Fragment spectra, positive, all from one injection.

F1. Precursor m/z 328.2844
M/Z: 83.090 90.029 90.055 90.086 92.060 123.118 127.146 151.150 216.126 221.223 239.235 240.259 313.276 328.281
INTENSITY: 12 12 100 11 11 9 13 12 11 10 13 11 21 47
assignment: - - [C3H8NO2+] - - [C9H15+] - [C11H19+] - - [C16H31O+ loss of C3H7NO2] - - -
Result: Likely formula C19H37NO3 ([M+H]+, ion C19H38NO3+). Estimated probability 0.92. Retention time: 426 s.
Possible structures for C19H37NO3 [M+H]+ (probability): Ala-C16:0, CCCCCCCCCCCCCCCC(=O)NC(C)C(=O)O, p=0.12 | none of these, p=0.88

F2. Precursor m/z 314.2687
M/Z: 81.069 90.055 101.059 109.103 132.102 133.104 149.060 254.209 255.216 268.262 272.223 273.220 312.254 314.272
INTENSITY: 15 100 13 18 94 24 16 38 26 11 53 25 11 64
assignment: [C6H9+] [C3H8NO2+] [C5H9O2+] - [C6H14NO2+] - - [C15H28NO2+ loss of C3H8O] - [C17H34NO+ loss of CH2O2] [C15H30NO3+ loss of C3H6] - - [precursor]
Result: Likely formula C18H35NO3 ([M+H]+, ion C18H36NO3+). Estimated probability 0.95. Retention time: 419 s.
Possible structures for C18H35NO3 [M+H]+ (probability): propan-2-yl 2-[dodecanoyl(methyl)amino]acetate, CCCCCCCCCCCC(=O)N(C)CC(=O)OC(C)C, p=0.16 | none of these, p=0.84

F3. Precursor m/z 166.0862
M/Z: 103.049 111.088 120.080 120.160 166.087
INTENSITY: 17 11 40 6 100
assignment: - - [C8H10N+ loss of CH2O2] - [precursor]
Result: Likely formula C9H11NO2 ([M+H]+, ion C9H12NO2+). Estimated probability 0.92. Retention time: 46 s.
Possible structures for C9H11NO2 [M+H]+ (probability): Phenylalanine, NC(Cc1ccccc1)C(=O)O, p=0.34 | none of these, p=0.66

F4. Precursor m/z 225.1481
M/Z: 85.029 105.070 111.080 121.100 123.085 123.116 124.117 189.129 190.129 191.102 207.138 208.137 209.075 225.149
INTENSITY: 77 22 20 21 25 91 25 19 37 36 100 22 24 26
assignment: [C4H5O2+] [C8H9+] [C7H11O+] [C9H13+] - [C9H15+] - [C13H17O+ loss of 2 H2O] - - [C13H19O2+ loss of H2O] - - [precursor]
Result: Composition C13H21O3+; not identified further. Estimated probability 0.96. Retention time: 141 s.

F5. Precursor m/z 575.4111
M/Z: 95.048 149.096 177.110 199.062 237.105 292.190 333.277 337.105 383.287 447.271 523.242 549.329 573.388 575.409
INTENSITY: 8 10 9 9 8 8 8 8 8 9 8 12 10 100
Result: Unknown. Retention time: 394 s.

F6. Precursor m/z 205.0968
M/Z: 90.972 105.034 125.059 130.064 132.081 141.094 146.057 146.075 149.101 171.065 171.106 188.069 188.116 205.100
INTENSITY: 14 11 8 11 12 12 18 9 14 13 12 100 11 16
assignment: - [C7H5O+] [C7H9O2+ loss of C4H4N2] [C9H8N+ loss of C2H5NO2] [C9H10N+ loss of C2H3NO2] - - - - - - [C11H10NO2+ loss of NH3] - -
Result: Likely formula C11H12N2O2 ([M+H]+, ion C11H13N2O2+). Estimated probability 0.94. Retention time: 86 s.
Possible structures for C11H12N2O2 [M+H]+ (probability): 2-(1H-indol-3-ylmethylamino)acetic acid, O=C(O)CNCc1c[nH]c2ccccc12, p=0.18 | Tryptophan, NC(Cc1c[nH]c2ccccc12)C(=O)O, p=0.08 | none of these, p=0.74

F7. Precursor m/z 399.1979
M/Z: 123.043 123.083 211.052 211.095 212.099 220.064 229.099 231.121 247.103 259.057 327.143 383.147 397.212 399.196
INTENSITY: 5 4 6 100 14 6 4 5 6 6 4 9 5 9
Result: Composition C18H32NaO8+; not identified further. Another ion of the same compound would help confirm this. Estimated probability 0.98. Retention time: 187 s.

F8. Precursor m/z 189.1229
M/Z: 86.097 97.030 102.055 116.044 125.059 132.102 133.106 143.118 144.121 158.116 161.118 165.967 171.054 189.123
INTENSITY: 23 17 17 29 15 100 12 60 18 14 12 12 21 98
assignment: [C5H12N+] - [C4H8NO2+ loss of C4H9NO] - [C7H9O2+ loss of CH8N2O] [C6H14NO2+ loss of C2H3NO] - [C7H15N2O+ loss of CH2O2] - - - - - [precursor]
Result: Likely formula C8H16N2O3 ([M+H]+, ion C8H17N2O3+). Class: Carboxylic acids and derivatives. Estimated probability 0.97. Retention time: 47 s.
Possible structures for C8H16N2O3 [M+H]+ (probability): Gly-Leu, CC(C)CC(NC(=O)CN)C(=O)O, p=0.43 | Gly-Ile, CCC(C)C(NC(=O)CN)C(=O)O, p=0.07 | H-Gly-NLE-OH, CCCCC(NC(=O)CN)C(=O)O, p=0.06 | none of these, p=0.44

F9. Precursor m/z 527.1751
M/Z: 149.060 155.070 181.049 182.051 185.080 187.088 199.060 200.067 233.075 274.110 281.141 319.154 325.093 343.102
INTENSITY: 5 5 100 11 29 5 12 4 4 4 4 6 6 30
assignment: [C9H9O2+] [C8H11O3+] [C9H9O4+] - [C9H13O4+] - [C9H11O5+] - - - [C15H21O5+] [C18H23O5+] [C15H17O8+] [C15H19O9+]
Result: Likely formula C24H30O13 ([M+H]+, ion C24H31O13+). Estimated probability 0.94. Retention time: 198 s.
Possible structures for C24H30O13 [M+H]+ (probability): COc1cc(C(=O)OCC2OC(Oc3cc(OC)c(OC)c(OC)c3)C(O)C(O)C2O)cc(OC)c1O, p=0.20 | none of these, p=0.80

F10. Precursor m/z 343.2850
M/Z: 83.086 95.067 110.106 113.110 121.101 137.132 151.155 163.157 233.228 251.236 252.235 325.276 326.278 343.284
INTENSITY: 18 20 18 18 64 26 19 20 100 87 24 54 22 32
assignment: [C6H11+] - - - [C9H13+] [C10H17+] - - [C17H29+] [C17H31O+ loss of C3H8O3] - [C20H37O3+ loss of H2O] - [precursor]
Result: Composition C20H39O4+; not identified further. Estimated probability 0.94. Retention time: 426 s.

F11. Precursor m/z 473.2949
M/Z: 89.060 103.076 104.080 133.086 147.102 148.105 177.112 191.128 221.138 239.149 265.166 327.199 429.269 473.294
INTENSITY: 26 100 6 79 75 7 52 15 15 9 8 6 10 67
assignment: [C4H9O2+] [C5H11O2+] - [C6H13O3+] [C7H15O3+] - [C8H17O4+] [C9H19O4+] [C10H21O5+] [C10H23O6+] [C12H25O6+] [C14H31O8+] [C19H41O10+ loss of C2H4O] [precursor]
Result: Composition C21H45O11+; not identified further. Class: Organooxygen compounds. Estimated probability 1.00. Retention time: 178 s.

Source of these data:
Organism: Homo sapiens
MS platform: maXis
Clinical group: healthy
Method: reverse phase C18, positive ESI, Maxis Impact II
Material: skin swab, chest
Time: Week 9
Study: Lululemon clothes study
Tags: clothes, beauty
MassIVE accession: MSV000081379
